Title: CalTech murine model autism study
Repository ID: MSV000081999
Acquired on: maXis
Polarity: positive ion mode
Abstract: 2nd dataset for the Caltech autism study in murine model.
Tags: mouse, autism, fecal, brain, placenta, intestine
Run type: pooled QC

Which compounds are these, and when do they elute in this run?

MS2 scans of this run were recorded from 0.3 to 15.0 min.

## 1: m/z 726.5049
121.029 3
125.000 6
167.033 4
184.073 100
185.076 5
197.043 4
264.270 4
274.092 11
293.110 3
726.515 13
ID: [M+H]+ of PC 32:4, C40H72NO8P (rule-based lipid annotation). Only the total of carbons and double bonds is known. It comes off at 561 s.
Peaks:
  184.073 C5H15NO4P+
  167.033 C8H7O4+
  125.000 C2H6O4P+

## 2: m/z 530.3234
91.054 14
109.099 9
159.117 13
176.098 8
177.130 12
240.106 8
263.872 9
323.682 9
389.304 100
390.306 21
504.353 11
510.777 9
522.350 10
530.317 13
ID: lysophosphatidylethanolamine; LPE 22:4; C27H48NO7P; [M+H]+. The chain is known only by its carbons and double bonds. It comes off at 280 s.
Peaks:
  389.304 C25H41O3+
  159.117 C12H15+
  91.054 C7H7+

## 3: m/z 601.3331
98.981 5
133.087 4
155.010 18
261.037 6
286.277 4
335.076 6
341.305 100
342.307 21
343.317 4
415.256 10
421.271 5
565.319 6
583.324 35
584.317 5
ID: Lipid LPI 18:0 (C27H53O12P, [M+H]+); chains and positions are not fixed. Estimated probability 0.91. It comes off at 332 s.
Peaks:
  583.324 C27H52O11P+
  421.271 C21H42O6P+
  341.305 C21H41O3+
  261.037 C6H14O9P+
  155.010 C3H8O5P+
  133.087 C6H13O3+

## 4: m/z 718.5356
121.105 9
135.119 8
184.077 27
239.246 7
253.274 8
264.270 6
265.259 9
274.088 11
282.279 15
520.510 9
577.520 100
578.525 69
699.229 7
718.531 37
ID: Ion formula C39H77NO8P+; adduct and structure open. Estimated probability 0.98. It comes off at 547 s.
Peaks:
  718.531 C39H77NO8P+ (precursor)
  578.525 C33H73NO4P+
  577.520 C37H69O4+
  520.510 C34H66NO2+
  282.279 C18H36NO+

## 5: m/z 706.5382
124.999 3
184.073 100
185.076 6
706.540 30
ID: Ion C38H77NO8P+, likely [M+H]+ of C38H76NO8P; structure open. Estimated probability 1.00. It comes off at 461 s.
Peaks:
  706.540 C38H77NO8P+ (precursor)
  184.073 C5H15NO4P+

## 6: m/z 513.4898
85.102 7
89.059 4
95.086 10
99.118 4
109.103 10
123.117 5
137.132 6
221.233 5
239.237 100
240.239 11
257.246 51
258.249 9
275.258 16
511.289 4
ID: Ion formula C32H65O4+; adduct and structure open. Estimated probability 1.00. It comes off at 466 s.
Peaks:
  275.258 C16H35O3+
  257.246 C16H33O2+
  239.237 C16H31O+
  137.132 C10H17+
  123.117 C9H15+
  95.086 C7H11+
  85.102 C6H13+

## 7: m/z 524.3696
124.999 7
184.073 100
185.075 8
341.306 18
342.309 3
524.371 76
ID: Ion formula C26H55NO7P+; adduct and structure open. Estimated probability 1.00. It comes off at 312 s.
Peaks:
  524.371 C26H55NO7P+ (precursor)
  341.306 C21H41O3+
  184.073 C5H15NO4P+
  124.999 C2H6O4P+

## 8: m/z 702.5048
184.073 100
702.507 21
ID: Lipid: PC 30:2 (C38H72NO8P, [M+H]+). Sum composition; the individual chains are not resolved. It comes off at 582 s.
Peaks:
  702.507 C38H73NO8P+ (precursor)
  184.073 C5H15NO4P+

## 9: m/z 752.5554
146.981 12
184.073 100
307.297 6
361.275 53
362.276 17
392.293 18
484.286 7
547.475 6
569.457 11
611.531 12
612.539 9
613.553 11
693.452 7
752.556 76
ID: Ion formula C43H79NO7P+; adduct and structure open. Estimated probability 0.98. It comes off at 632 s.
Peaks:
  613.553 C41H73O3+
  569.457 C37H61O4+
  361.275 C23H37O3+
  184.073 C5H15NO4P+

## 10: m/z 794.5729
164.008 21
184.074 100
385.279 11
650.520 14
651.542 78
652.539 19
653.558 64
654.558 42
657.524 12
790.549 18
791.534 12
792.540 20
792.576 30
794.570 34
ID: Precursor ion composition C45H81NO8P+; no structure assigned. It comes off at 555 s.
Peaks:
  794.570 C45H81NO8P+ (precursor)
  654.558 C39H77NO4P+
  184.074 C5H15NO4P+

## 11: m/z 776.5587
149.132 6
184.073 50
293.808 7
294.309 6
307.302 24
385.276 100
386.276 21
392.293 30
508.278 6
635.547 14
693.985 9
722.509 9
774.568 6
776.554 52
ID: Ion formula C45H79NO7P+; adduct and structure open. Estimated probability 1.00. It comes off at 518 s.
Peaks:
  776.554 C45H79NO7P+ (precursor)
  722.509 C41H73NO7P+
  385.276 C28H35N+•
  184.073 C5H15NO4P+
  149.132 C11H17+

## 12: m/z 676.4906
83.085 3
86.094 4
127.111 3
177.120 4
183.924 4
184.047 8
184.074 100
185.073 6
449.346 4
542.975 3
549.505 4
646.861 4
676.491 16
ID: Level 3: PC 28:1 | C36H70NO8P | [M+H]+. It comes off at 561 s.
Peaks:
  676.491 C36H71NO8P+ (precursor)
  184.074 C5H15NO4P+

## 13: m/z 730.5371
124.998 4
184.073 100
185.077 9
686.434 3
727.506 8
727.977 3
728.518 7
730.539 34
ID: [M+H]+ of PC 32:2, C40H76NO8P (rule-based lipid annotation). Only the total of carbons and double bonds is known. It comes off at 627 s.
Peaks:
  730.539 C40H77NO8P+ (precursor)
  184.073 C5H15NO4P+

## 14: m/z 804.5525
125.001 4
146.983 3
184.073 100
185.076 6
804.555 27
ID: Lipid PC 38:7 (C46H78NO8P, [M+H]+); chains and positions are not fixed. Estimated probability 0.99. It comes off at 615 s.
Peaks:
  804.555 C46H79NO8P+ (precursor)
  184.073 C5H15NO4P+
  125.001 C2H6O4P+

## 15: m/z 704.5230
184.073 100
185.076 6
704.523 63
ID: Ion C38H75NO8P+, likely [M+H]+ of C38H74NO8P; structure open. Estimated probability 0.96. It comes off at 616 s.
Peaks:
  704.523 C38H75NO8P+ (precursor)
  184.073 C5H15NO4P+

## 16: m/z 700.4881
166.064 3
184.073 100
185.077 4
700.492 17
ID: Lipid: PC 30:3 (C38H70NO8P, [M+H]+). Sum composition; the individual chains are not resolved. It comes off at 548 s.
Peaks:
  700.492 C38H71NO8P+ (precursor)
  184.073 C5H15NO4P+

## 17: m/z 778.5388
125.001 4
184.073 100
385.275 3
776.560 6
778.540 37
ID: Fragments are those of a phosphatidylcholine. Mass fits PC 36:6, C44H76NO8P, as [M+H]+. It comes off at 606 s.
Peaks:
  778.540 C44H77NO8P+ (precursor)
  184.073 C5H15NO4P+

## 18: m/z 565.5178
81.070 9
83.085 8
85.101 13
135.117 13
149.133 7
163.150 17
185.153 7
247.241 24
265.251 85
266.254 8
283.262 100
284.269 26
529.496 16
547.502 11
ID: Ion formula C36H69O4+; adduct and structure open. Estimated probability 1.00. It comes off at 483 s.
Peaks:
  529.496 C36H65O2+
  283.262 C18H35O2+
  247.241 C18H31+
  185.153 C11H21O2+
  149.133 C11H17+
  135.117 C10H15+
  85.101 C6H13+
  83.085 C6H11+
  81.070 C6H9+

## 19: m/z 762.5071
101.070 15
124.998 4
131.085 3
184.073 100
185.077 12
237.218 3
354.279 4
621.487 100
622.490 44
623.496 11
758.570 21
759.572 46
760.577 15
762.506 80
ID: Ion formula C43H73NO8P+; adduct and structure open. Estimated probability 0.98. It comes off at 609 s.
Peaks:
  762.506 C43H73NO8P+ (precursor)
  621.487 C41H65O4+
  354.279 C24H36NO+
  184.073 C5H15NO4P+

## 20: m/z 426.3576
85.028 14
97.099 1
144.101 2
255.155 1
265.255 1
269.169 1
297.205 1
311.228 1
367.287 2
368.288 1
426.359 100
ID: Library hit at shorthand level: CAR 18:1 | C25H47NO4 | [M+H]+. It comes off at 304 s.
Peaks:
  426.359 C25H48NO4+ (precursor)
  144.101 C7H14NO2+
  85.028 C4H5O2+

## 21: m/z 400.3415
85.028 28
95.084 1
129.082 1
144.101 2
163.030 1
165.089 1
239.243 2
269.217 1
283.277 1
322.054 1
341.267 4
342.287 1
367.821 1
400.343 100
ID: Level 3: CAR 16:0 | C23H45NO4 | [M+H]+. The spectrum gives chain length, not branching or attachment site. It comes off at 288 s.
Peaks:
  400.343 C23H46NO4+ (precursor)
  341.267 C20H37O4+
  144.101 C7H14NO2+
  85.028 C4H5O2+

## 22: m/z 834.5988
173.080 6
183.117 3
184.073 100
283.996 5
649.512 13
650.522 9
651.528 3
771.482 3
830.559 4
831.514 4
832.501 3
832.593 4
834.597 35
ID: [M+H]+ of PC 40:6, C48H84NO8P (rule-based lipid annotation). It comes off at 596 s.
Peaks:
  283.996 C10H7NO7P+
  184.073 C5H15NO4P+
  173.080 C8H13O4+

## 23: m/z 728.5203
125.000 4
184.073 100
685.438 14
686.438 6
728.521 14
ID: Fragments are those of a phosphatidylcholine. Mass fits PC 32:3, C40H74NO8P, as [M+H]+. Sum composition; the individual chains are not resolved. It comes off at 606 s.
Peaks:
  728.521 C40H75NO8P+ (precursor)
  184.073 C5H15NO4P+

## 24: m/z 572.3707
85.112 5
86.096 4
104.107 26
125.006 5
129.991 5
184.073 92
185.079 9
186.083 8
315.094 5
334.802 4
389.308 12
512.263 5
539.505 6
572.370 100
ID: Fragments are those of a lysophosphatidylcholine. Mass fits LPC 22:4, C30H54NO7P, as [M+H]+. It comes off at 291 s.
Peaks:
  572.370 C30H55NO7P+ (precursor)
  389.308 C28H39N+•
  184.073 C5H15NO4P+
  104.107 C5H14NO+
  86.096 C5H12N+

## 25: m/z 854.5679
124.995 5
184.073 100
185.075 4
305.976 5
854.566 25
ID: phosphatidylcholine; PC 42:10; C50H80NO8P; [M+H]+. Sum composition; the individual chains are not resolved. It comes off at 620 s.
Peaks:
  854.566 C50H81NO8P+ (precursor)
  184.073 C5H15NO4P+

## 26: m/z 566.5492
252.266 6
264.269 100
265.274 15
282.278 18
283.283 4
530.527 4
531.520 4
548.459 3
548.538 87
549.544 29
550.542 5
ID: [M+H]+ of Cer 18:1;O2/18:0, C36H71NO3 (rule-based lipid annotation). It comes off at 577 s.
Peaks:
  548.538 C36H70NO2+
  530.527 C36H68NO+
  282.278 C18H36NO+
  264.269 C18H34N+

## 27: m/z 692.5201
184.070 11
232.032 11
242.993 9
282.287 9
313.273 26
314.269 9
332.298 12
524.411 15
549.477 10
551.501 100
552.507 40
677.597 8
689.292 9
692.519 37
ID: Ion formula C37H75NO8P+; adduct and structure open. Estimated probability 0.92. It comes off at 555 s.
Peaks:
  692.519 C37H75NO8P+ (precursor)
  551.501 C35H67O4+
  314.269 C18H36NO3+
  313.273 C19H37O3+

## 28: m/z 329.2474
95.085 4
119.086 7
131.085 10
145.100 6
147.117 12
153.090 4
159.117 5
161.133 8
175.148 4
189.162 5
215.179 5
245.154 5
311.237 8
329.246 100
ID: Ion formula C22H33O2+; adduct and structure open. Estimated probability 1.00. It comes off at 414 s.
Peaks:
  329.246 C22H33O2+ (precursor)
  311.237 C22H31O+
  245.154 C16H21O2+
  215.179 C16H23+
  175.148 C13H19+
  161.133 C12H17+
  159.117 C12H15+
  153.090 C9H13O2+
  147.117 C11H15+
  131.085 C10H11+
  119.086 C9H11+
  95.085 C7H11+

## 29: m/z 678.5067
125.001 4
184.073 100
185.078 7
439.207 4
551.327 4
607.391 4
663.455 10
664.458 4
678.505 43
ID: Fragments are those of a phosphatidylcholine. Mass fits PC 28:0, C36H72NO8P, as [M+H]+. Only the total of carbons and double bonds is known. It comes off at 601 s.
Peaks:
  678.505 C36H73NO8P+ (precursor)
  184.073 C5H15NO4P+
